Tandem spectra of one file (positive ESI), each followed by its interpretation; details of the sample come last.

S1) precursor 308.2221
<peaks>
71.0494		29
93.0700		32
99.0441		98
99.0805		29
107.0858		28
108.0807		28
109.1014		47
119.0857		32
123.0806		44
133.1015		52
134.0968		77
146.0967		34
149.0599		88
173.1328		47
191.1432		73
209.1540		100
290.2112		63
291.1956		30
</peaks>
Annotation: Composition C18H30NO3+; not identified further. Estimated probability 0.98. Observed at 243 s.
Annotated peaks: 71.0494: C4H7O+; 93.0700: C7H9+; 99.0441: C5H7O2+; 99.0805: C6H11O+; 107.0858: C8H11+; 108.0807: C7H10N+; 109.1014: C8H13+; 119.0857: C9H11+; 123.0806: C8H11O+; 133.1015: C10H13+; 134.0968: C9H12N+; 146.0967: C10H12N+; 149.0599: C9H9O2+; 173.1328: C13H17+; 191.1432: C13H19O+; 209.1540: C13H21O2+ (loss of C5H9NO); 290.2112: C18H28NO2+ (loss of H2O); 291.1956: C18H27O3+ (loss of NH3)

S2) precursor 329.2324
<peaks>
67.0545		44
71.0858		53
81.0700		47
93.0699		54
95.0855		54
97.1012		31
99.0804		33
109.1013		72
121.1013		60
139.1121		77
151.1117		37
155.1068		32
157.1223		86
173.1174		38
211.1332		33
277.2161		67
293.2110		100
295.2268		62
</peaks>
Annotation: Level 3: related to FA 18:3;O, with +H2O2 (+34.0055 Da). Ion C18H33O5+, neutral C18H32O5. The scaffold is a hypothesis. Observed at 246 s.
Annotated peaks: 67.0545: C5H7+; 71.0858: C5H11+; 81.0700: C6H9+; 93.0699: C7H9+; 95.0855: C7H11+; 97.1012: C7H13+; 99.0804: C6H11O+; 109.1013: C8H13+; 121.1013: C9H13+; 151.1117: C10H15O+; 155.1068: C9H15O2+; 157.1223: C9H17O2+

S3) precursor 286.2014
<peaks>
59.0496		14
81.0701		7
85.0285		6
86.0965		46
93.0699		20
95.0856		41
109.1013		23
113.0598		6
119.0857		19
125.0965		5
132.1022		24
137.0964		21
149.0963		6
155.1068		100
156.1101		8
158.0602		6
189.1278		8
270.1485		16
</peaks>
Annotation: Composition C15H28NO4+; not identified further. Estimated probability 1.00. Observed at 252 s.
Annotated peaks: 59.0496: C3H7O+; 81.0701: C6H9+; 85.0285: C4H5O2+; 86.0965: C5H12N+; 93.0699: C7H9+; 95.0856: C7H11+; 109.1013: C8H13+; 113.0598: C6H9O2+; 119.0857: C9H11+; 125.0965: C8H13O+; 132.1022: C6H14NO2+; 137.0964: C9H13O+; 149.0963: C10H13O+; 155.1068: C9H15O2+; 189.1278: C13H17O+ (loss of C2H11NO3)

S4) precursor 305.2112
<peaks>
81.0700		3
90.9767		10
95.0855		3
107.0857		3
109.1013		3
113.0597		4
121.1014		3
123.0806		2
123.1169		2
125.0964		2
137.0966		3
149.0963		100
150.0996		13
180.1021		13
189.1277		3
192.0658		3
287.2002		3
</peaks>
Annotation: Ion C19H29O3+, likely [M+H]+ of C19H28O3; structure open. Estimated probability 0.95. Observed at 254 s.
Candidates for C19H28O3 [M+H]+, with the chance of each: Cc1cc(C)c2c(c1C)OC(C)(CCCC(C)C(=O)O)CC2 (in silico) 0.15; something else 0.85
Annotated peaks: 149.0963: C10H13O+

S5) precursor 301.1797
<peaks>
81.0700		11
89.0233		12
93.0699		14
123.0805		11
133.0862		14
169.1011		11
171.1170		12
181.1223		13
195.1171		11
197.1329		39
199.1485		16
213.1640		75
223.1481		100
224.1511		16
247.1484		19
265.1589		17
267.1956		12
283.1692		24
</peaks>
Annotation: Composition C19H25O3+; not identified further. Estimated probability 1.00. Observed at 247 s.
Annotated peaks: 81.0700: C6H9+; 89.0233: C3H5O3+; 93.0699: C7H9+; 123.0805: C8H11O+; 169.1011: C13H13+; 171.1170: C13H15+; 181.1223: C11H17O2+; 195.1171: C15H15+; 197.1329: C15H17+; 199.1485: C15H19+; 213.1640: C16H21+ (loss of C3H4O3); 223.1481: C17H19+ (loss of C2H6O3); 247.1484: C19H19+ (loss of 3 H2O); 265.1589: C19H21O+ (loss of 2 H2O); 283.1692: C19H23O2+ (loss of H2O)

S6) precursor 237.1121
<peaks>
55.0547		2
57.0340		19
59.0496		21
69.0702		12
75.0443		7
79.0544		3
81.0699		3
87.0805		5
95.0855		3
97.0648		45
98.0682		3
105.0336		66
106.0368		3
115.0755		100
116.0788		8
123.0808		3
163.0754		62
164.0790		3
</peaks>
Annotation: Ion C13H17O4+, likely [M+H]+ of C13H16O4; structure open. Likely class: Benzene and substituted derivatives. Estimated probability 0.93. Observed at 246 s.
Annotated peaks: 57.0340: C3H5O+; 59.0496: C3H7O+; 69.0702: C5H9+; 75.0443: C3H7O2+; 87.0805: C5H11O+; 97.0648: C6H9O+; 105.0336: C7H5O+; 115.0755: C6H11O2+; 163.0754: C10H11O2+ (loss of C3H6O2)

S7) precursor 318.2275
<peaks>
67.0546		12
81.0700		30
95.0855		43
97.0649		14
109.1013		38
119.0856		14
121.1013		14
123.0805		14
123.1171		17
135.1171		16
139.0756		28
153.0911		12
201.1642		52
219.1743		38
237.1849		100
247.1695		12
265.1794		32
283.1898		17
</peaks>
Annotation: Ion C16H32NO5+, likely [M+NH4]+ of C16H28O5; structure open. Estimated probability 0.98. Observed at 242 s.
Annotated peaks: 67.0546: C5H7+; 81.0700: C6H9+; 95.0855: C7H11+; 97.0649: C6H9O+; 109.1013: C8H13+; 119.0856: C9H11+; 121.1013: C9H13+; 123.0805: C8H11O+; 123.1171: C9H15+; 135.1171: C10H15+; 139.0756: C8H11O2+; 153.0911: C9H13O2+; 201.1642: C15H21+; 219.1743: C15H23O+ (loss of CH9NO4); 237.1849: C15H25O2+ (loss of CH7NO3); 247.1695: C16H23O2+ (loss of H9NO3); 265.1794: C16H25O3+ (loss of 2 H2O + NH3); 283.1898: C16H27O4+ (loss of H2O + NH3)

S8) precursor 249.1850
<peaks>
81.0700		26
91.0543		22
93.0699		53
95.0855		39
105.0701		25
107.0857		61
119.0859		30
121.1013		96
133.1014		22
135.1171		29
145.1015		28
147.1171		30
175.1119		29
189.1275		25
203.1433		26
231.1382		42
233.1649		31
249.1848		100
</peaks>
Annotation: The ion is best explained as C16H25O2+. Observed at 237 s.
Annotated peaks: 81.0700: C6H9+; 91.0543: C7H7+; 93.0699: C7H9+; 95.0855: C7H11+; 105.0701: C8H9+; 107.0857: C8H11+; 119.0859: C9H11+; 121.1013: C9H13+; 133.1014: C10H13+; 135.1171: C10H15+; 145.1015: C11H13+; 147.1171: C11H15+; 175.1119: C12H15O+ (loss of C4H10O); 189.1275: C13H17O+ (loss of C3H8O); 203.1433: C14H19O+ (loss of C2H6O); 249.1848: C16H25O2+ (precursor)

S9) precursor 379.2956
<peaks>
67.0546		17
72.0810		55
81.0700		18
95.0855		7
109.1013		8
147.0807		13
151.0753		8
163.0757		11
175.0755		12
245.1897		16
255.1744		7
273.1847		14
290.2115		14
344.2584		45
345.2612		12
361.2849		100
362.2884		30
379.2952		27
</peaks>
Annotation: Ion C22H39N2O3+, likely [M+H]+ of C22H38N2O3; structure open. Estimated probability 0.89. Observed at 235 s.
Annotated peaks: 67.0546: C5H7+; 72.0810: C4H10N+; 81.0700: C6H9+; 95.0855: C7H11+; 109.1013: C8H13+; 147.0807: C10H11O+; 151.0753: C9H11O2+; 163.0757: C10H11O2+; 175.0755: C11H11O2+; 245.1897: C17H25O+; 290.2115: C18H28NO2+ (loss of C4H11NO); 344.2584: C22H34NO2+ (loss of H2O + NH3); 361.2849: C22H37N2O2+ (loss of H2O); 379.2952: C22H39N2O3+ (precursor)

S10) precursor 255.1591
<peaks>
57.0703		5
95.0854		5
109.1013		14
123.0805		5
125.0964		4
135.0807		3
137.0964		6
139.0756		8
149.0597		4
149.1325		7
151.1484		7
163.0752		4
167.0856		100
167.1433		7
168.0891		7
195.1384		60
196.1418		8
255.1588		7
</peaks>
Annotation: Composition C14H23O4+; not identified further. Estimated probability 0.97. Observed at 254 s.
Annotated peaks: 57.0703: C4H9+; 95.0854: C7H11+; 109.1013: C8H13+; 123.0805: C8H11O+; 125.0964: C8H13O+; 137.0964: C9H13O+; 139.0756: C8H11O2+; 149.1325: C11H17+; 151.1484: C11H19+; 167.0856: C13H11+ (loss of CH12O4); 167.1433: C11H19O+ (loss of C3H4O3); 195.1384: C12H19O2+ (loss of C2H4O2); 255.1588: C14H23O4+ (precursor)

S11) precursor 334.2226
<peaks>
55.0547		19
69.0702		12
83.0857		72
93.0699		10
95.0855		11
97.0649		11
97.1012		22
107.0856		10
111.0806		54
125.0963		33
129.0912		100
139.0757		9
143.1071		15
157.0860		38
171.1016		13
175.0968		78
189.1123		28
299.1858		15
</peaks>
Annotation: Ion C16H32NO6+, likely [M+NH4]+ of C16H28O6; structure open. Estimated probability 0.98. Observed at 249 s.
Annotated peaks: 55.0547: C4H7+; 69.0702: C5H9+; 83.0857: C6H11+; 93.0699: C7H9+; 95.0855: C7H11+; 97.0649: C6H9O+; 97.1012: C7H13+; 107.0856: C8H11+; 111.0806: C7H11O+; 125.0963: C8H13O+; 129.0912: C7H13O2+; 139.0757: C8H11O2+; 143.1071: C8H15O2+; 157.0860: C8H13O3+; 171.1016: C9H15O3+; 175.0968: C8H15O4+; 189.1123: C9H17O4+; 299.1858: C16H27O5+ (loss of H2O + NH3)

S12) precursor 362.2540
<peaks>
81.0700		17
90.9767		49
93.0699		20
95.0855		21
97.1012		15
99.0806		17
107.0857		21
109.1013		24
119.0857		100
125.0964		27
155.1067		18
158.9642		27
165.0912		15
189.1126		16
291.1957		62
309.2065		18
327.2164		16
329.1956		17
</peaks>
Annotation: Ion C18H36NO6+, likely [M+NH4]+ of C18H32O6; structure open. Estimated probability 0.94. Observed at 250 s.
Annotated peaks: 81.0700: C6H9+; 93.0699: C7H9+; 95.0855: C7H11+; 97.1012: C7H13+; 99.0806: C6H11O+; 107.0857: C8H11+; 109.1013: C8H13+; 119.0857: C9H11+; 125.0964: C8H13O+; 155.1067: C9H15O2+; 165.0912: C10H13O2+; 189.1126: C9H17O4+; 291.1957: C18H27O3+ (loss of H9NO3); 309.2065: C18H29O4+ (loss of 2 H2O + NH3); 327.2164: C18H31O5+ (loss of H2O + NH3)

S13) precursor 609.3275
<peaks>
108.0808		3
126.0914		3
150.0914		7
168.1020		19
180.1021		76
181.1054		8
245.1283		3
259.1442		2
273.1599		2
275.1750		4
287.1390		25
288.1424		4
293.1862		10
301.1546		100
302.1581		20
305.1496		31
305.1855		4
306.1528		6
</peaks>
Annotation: Composition C33H45N4O7+; not identified further. Estimated probability 0.97. Observed at 238 s.
Annotated peaks: 150.0914: C9H12NO+; 168.1020: C9H14NO2+; 180.1021: C10H14NO2+; 287.1390: C16H19N2O3+; 293.1862: C16H25N2O3+; 301.1546: C17H21N2O3+; 305.1496: C16H21N2O4+; 305.1855: C17H25N2O3+

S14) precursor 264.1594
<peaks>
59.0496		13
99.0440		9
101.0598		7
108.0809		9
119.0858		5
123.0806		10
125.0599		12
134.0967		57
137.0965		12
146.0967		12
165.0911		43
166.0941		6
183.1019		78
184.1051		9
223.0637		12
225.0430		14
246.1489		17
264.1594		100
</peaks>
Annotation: Composition C15H22NO3+; not identified further. Estimated probability 0.99. Observed at 250 s.
Annotated peaks: 59.0496: C3H7O+; 99.0440: C5H7O2+; 101.0598: C5H9O2+; 108.0809: C7H10N+; 119.0858: C9H11+; 123.0806: C8H11O+; 125.0599: C7H9O2+; 134.0967: C9H12N+; 137.0965: C9H13O+; 146.0967: C10H12N+; 165.0911: C10H13O2+ (loss of C5H9NO); 183.1019: C10H15O3+ (loss of C5H7N); 246.1489: C15H20NO2+ (loss of H2O); 264.1594: C15H22NO3+ (precursor)

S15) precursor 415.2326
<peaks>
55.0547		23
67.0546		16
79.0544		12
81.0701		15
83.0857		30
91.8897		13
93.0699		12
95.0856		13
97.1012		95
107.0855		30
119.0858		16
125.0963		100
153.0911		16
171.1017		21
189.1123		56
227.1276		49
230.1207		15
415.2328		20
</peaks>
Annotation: Composition C21H35O8+; not identified further. Estimated probability 0.94. Observed at 240 s.
Annotated peaks: 55.0547: C4H7+; 67.0546: C5H7+; 79.0544: C6H7+; 81.0701: C6H9+; 83.0857: C6H11+; 93.0699: C7H9+; 95.0856: C7H11+; 97.1012: C7H13+; 107.0855: C8H11+; 119.0858: C9H11+; 125.0963: C8H13O+; 153.0911: C9H13O2+; 171.1017: C9H15O3+; 189.1123: C9H17O4+; 227.1276: C12H19O4+; 415.2328: C21H35O8+ (precursor)

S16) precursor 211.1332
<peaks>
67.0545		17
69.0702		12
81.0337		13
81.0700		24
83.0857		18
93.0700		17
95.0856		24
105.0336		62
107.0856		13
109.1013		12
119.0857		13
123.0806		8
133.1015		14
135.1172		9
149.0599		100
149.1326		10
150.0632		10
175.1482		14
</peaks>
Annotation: Composition C12H19O3+; not identified further. Estimated probability 1.00. Observed at 250 s.
Annotated peaks: 67.0545: C5H7+; 69.0702: C5H9+; 81.0337: C5H5O+; 81.0700: C6H9+; 83.0857: C6H11+; 93.0700: C7H9+; 95.0856: C7H11+; 105.0336: C7H5O+; 107.0856: C8H11+; 109.1013: C8H13+; 119.0857: C9H11+ (loss of C3H8O3); 123.0806: C8H11O+ (loss of C4H8O2); 133.1015: C10H13+ (loss of C2H6O3); 135.1172: C10H15+ (loss of C2H4O3); 149.0599: C9H9O2+ (loss of C3H10O); 149.1326: C11H17+ (loss of CH2O3)

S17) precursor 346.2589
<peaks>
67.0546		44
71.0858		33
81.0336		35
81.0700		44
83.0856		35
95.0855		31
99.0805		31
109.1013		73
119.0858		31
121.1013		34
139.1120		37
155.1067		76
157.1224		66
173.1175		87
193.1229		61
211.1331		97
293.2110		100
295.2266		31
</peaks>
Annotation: Ion C18H36NO5+, likely [M+NH4]+ of C18H32O5; structure open. Estimated probability 0.98. Observed at 247 s.
Annotated peaks: 67.0546: C5H7+; 71.0858: C5H11+; 81.0336: C5H5O+; 81.0700: C6H9+; 83.0856: C6H11+; 95.0855: C7H11+; 99.0805: C6H11O+; 109.1013: C8H13+; 119.0858: C9H11+; 121.1013: C9H13+; 139.1120: C9H15O+; 155.1067: C9H15O2+; 157.1224: C9H17O2+; 173.1175: C9H17O3+; 293.2110: C18H29O3+ (loss of 2 H2O + NH3)

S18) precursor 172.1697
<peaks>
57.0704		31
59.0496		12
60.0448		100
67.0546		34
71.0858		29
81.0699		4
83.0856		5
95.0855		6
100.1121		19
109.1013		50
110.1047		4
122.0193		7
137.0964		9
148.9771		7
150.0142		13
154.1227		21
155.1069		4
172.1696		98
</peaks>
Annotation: Ion C10H22NO+, likely [M+H]+ of C10H21NO; structure open. Estimated probability 0.97. Observed at 248 s.
Annotated peaks: 57.0704: C4H9+; 59.0496: C3H7O+; 60.0448: C2H6NO+; 67.0546: C5H7+; 71.0858: C5H11+; 83.0856: C6H11+ (loss of C4H11NO); 95.0855: C7H11+ (loss of C3H11NO); 100.1121: C6H14N+ (loss of C4H8O); 109.1013: C8H13+ (loss of C2H9NO); 172.1696: C10H22NO+ (precursor)

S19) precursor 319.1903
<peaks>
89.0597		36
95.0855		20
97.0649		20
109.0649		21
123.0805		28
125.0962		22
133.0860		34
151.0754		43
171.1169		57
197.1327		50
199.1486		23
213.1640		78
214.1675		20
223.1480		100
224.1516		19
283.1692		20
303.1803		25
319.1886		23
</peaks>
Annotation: Ion C19H27O4+, likely [M+H]+ of C19H26O4; structure open. Estimated probability 0.92. Observed at 248 s.
Candidates for C19H26O4 [M+H]+, with the chance of each: Cc1ccc2c(c1)C=CC(C)C2CCC(O)CC(O)CC(=O)O 0.16; Cc1ccc2c(c1CCC1CC(O)CC(=O)O1)C(O)CC(C)C2 (in silico) 0.05; something else 0.79
Annotated peaks: 95.0855: C7H11+; 97.0649: C6H9O+; 109.0649: C7H9O+; 123.0805: C8H11O+; 125.0962: C8H13O+; 151.0754: C9H11O2+; 171.1169: C13H15+; 197.1327: C15H17+; 199.1486: C15H19+; 213.1640: C16H21+; 223.1480: C17H19+ (loss of C2H8O4); 283.1692: C19H23O2+ (loss of 2 H2O); 319.1886: C19H27O4+ (precursor)

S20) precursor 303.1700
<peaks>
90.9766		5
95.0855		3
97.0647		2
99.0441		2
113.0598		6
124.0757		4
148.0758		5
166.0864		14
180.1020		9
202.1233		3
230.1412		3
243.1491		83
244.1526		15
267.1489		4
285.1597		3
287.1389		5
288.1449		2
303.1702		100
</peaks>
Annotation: Ion C17H23N2O3+, likely [M+H]+ of C17H22N2O3; structure open. Estimated probability 0.94. Observed at 240 s.
Candidates for C17H22N2O3 [M+H]+, with the chance of each: CCC1=C(C)C(=O)NC1=Cc1[nH]c(C)c(CCC(=O)O)c1C 0.15; something else 0.85
Annotated peaks: 113.0598: C6H9O2+; 124.0757: C7H10NO+; 148.0758: C9H10NO+; 166.0864: C9H12NO2+; 180.1020: C10H14NO2+; 243.1491: C15H19N2O+ (loss of C2H4O2); 267.1489: C17H19N2O+ (loss of 2 H2O); 287.1389: C16H19N2O3+ (loss of CH4); 303.1702: C17H23N2O3+ (precursor)

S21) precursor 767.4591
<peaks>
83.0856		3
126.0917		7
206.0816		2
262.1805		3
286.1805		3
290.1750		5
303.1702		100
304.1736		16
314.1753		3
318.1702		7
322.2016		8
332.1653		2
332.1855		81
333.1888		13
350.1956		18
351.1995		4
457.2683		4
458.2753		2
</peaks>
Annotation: No confident match or formula. Observed at 254 s.

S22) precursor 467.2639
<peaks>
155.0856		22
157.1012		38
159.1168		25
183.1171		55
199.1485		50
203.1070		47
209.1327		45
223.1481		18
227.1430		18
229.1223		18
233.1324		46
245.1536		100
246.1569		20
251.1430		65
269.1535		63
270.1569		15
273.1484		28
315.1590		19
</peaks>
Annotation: Ion C25H39O8+, likely [M+H]+ of C25H38O8; structure open. Estimated probability 0.96. Observed at 239 s.
Annotated peaks: 155.0856: C12H11+; 157.1012: C12H13+; 159.1168: C12H15+; 183.1171: C14H15+; 199.1485: C15H19+; 203.1070: C13H15O2+; 209.1327: C16H17+; 223.1481: C17H19+; 227.1430: C16H19O+; 229.1223: C15H17O2+; 233.1324: C18H17+; 245.1536: C16H21O2+; 251.1430: C18H19O+; 273.1484: C17H21O3+

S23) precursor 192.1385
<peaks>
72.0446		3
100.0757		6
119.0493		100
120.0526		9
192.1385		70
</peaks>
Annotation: Neutral formula C12H17NO ([M+H]+); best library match DEET, SMILES CCN(CC)C(=O)c1cccc(C)c1. Observed at 238 s.
Annotated peaks: 72.0446: C3H6NO+; 100.0757: C5H10NO+ from *C(=O)N(CC)CC; 119.0493: C8H7O+ from *C(=O)c1cccc(C)c1; 192.1385: C12H18NO+ (precursor)

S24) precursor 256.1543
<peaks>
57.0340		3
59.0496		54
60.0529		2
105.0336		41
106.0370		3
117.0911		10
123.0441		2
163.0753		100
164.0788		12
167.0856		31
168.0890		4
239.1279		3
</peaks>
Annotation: Composition C13H22NO4+; not identified further. Likely class: Benzene and substituted derivatives. Estimated probability 1.00. Observed at 236 s.
Annotated peaks: 59.0496: C3H7O+; 105.0336: C7H5O+; 117.0911: C6H13O2+; 163.0753: C10H11O2+ (loss of C3H11NO2); 167.0856: C13H11+ (loss of H11NO4)

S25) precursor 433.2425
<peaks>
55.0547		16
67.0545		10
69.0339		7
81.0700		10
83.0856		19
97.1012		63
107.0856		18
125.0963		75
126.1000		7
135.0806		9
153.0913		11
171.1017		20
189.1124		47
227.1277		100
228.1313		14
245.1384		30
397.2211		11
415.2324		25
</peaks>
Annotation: Best ion formula, uncertain: C21H37O9+. Observed at 243 s.
Annotated peaks: 55.0547: C4H7+; 67.0545: C5H7+; 69.0339: C4H5O+; 81.0700: C6H9+; 83.0856: C6H11+; 97.1012: C7H13+; 107.0856: C8H11+; 125.0963: C8H13O+; 135.0806: C9H11O+; 153.0913: C9H13O2+; 171.1017: C9H15O3+; 189.1124: C9H17O4+; 227.1277: C12H19O4+; 245.1384: C12H21O5+; 397.2211: C21H33O7+ (loss of 2 H2O); 415.2324: C21H35O8+ (loss of H2O)

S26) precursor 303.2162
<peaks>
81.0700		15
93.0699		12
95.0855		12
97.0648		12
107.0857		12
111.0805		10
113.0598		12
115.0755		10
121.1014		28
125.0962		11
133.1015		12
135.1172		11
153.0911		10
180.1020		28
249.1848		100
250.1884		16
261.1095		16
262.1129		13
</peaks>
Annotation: Ion C16H31O5+, likely [M+H]+ of C16H30O5; structure open. Estimated probability 0.96. Observed at 236 s.
Annotated peaks: 81.0700: C6H9+; 93.0699: C7H9+; 95.0855: C7H11+; 97.0648: C6H9O+; 107.0857: C8H11+; 111.0805: C7H11O+; 113.0598: C6H9O2+; 115.0755: C6H11O2+; 121.1014: C9H13+; 125.0962: C8H13O+; 133.1015: C10H13+; 135.1172: C10H15+; 153.0911: C9H13O2+; 249.1848: C16H25O2+ (loss of 3 H2O)

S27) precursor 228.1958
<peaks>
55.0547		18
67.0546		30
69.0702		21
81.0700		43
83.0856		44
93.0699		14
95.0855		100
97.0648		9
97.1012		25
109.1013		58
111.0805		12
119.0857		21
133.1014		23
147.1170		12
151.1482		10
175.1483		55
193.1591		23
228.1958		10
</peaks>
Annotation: Composition C13H26NO2+; not identified further. Estimated probability 1.00. Observed at 245 s.
Annotated peaks: 55.0547: C4H7+; 67.0546: C5H7+; 69.0702: C5H9+; 81.0700: C6H9+; 83.0856: C6H11+; 93.0699: C7H9+; 95.0855: C7H11+; 97.0648: C6H9O+; 97.1012: C7H13+; 109.1013: C8H13+; 111.0805: C7H11O+; 119.0857: C9H11+; 133.1014: C10H13+ (loss of C3H13NO2); 147.1170: C11H15+ (loss of C2H11NO2); 151.1482: C11H19+ (loss of C2H7NO2); 175.1483: C13H19+ (loss of 2 H2O + NH3); 193.1591: C13H21O+ (loss of H2O + NH3); 228.1958: C13H26NO2+ (precursor)

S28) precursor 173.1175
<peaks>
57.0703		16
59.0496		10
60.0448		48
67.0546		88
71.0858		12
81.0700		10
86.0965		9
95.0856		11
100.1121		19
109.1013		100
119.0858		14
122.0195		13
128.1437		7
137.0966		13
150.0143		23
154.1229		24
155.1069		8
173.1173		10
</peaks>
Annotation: Ion C9H17O3+, likely [M+H]+ of C9H16O3; structure open. Estimated probability 0.92. Observed at 251 s.
Annotated peaks: 57.0703: C4H9+; 59.0496: C3H7O+; 67.0546: C5H7+; 71.0858: C5H11+; 81.0700: C6H9+ (loss of C3H8O3); 95.0856: C7H11+ (loss of C2H6O3); 109.1013: C8H13+ (loss of CH2O2 + H2O); 119.0858: C9H11+ (loss of 3 H2O); 137.0966: C9H13O+ (loss of 2 H2O); 155.1069: C9H15O2+ (loss of H2O); 173.1173: C9H17O3+ (precursor)

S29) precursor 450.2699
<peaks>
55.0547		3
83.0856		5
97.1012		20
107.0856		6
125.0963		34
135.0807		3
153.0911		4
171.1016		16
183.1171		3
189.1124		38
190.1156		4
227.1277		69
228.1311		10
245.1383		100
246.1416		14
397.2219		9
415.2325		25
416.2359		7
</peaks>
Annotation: Best ion formula, uncertain: C21H40NO9+. Observed at 239 s.
Annotated peaks: 83.0856: C6H11+; 97.1012: C7H13+; 107.0856: C8H11+; 125.0963: C8H13O+; 171.1016: C9H15O3+; 189.1124: C9H17O4+; 227.1277: C12H19O4+; 245.1383: C12H21O5+; 397.2219: C21H33O7+ (loss of 2 H2O + NH3); 415.2325: C21H35O8+ (loss of H2O + NH3)
